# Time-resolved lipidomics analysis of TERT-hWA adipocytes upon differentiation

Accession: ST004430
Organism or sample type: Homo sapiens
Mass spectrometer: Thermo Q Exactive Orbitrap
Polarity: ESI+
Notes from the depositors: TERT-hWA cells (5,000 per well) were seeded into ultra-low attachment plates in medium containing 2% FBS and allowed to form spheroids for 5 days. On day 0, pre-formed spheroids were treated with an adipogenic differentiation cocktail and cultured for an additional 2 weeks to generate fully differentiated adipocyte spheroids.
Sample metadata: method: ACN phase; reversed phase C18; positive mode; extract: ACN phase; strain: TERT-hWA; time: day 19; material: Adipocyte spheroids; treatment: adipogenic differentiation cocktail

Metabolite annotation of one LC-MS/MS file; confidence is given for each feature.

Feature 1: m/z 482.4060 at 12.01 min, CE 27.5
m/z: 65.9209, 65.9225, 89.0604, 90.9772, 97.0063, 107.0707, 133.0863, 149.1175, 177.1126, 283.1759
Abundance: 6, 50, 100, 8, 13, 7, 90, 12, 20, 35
label: -, -, -, -, -, C4H11O3+, -, C7H17O3+, -, C12H27O7+
-> Likely formula C25H52O7 ([M+NH4]+, ion C25H56NO7+).
Possible structures for C25H52O7 [M+NH4]+ (probability): CCCCCCCCCCCCCOCCOCCOCCOCCOCCOCCO: 0.32 | CCCCCCCCCCCC(C)OCCOCCOCCOCCOCCOCCO (in silico): 0.05 | other: 0.63

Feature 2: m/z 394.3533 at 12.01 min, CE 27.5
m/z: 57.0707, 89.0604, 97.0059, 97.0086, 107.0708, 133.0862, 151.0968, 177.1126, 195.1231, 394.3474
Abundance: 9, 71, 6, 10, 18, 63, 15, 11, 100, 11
label: C4H9+, -, -, -, C4H11O3+, -, C6H15O4+, -, C8H19O5+, -
-> Likely formula C21H44O5 ([M+NH4]+, ion C21H48NO5+).
Possible structures for C21H44O5 [M+NH4]+ (probability): 2-[2-[2-(2-tridecoxyethoxy)ethoxy]ethoxy]ethanol, CCCCCCCCCCCCCOCCOCCOCCOCCO: 0.13 | 2-[2-[2-(2-tridecan-7-yloxyethoxy)ethoxy]ethoxy]ethanol, CCCCCCC(CCCCCC)OCCOCCOCCOCCO: 0.06 | CCCCCCCCCCCC(C)OCCOCCOCCOCCO (in silico): 0.04 | other: 0.77

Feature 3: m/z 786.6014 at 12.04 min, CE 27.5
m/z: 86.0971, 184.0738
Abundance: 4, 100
label: C5H12N+, C5H15NO4P+
-> Ion formula C44H85NO8P+; adduct and structure open. Class: Glycerophospholipids.
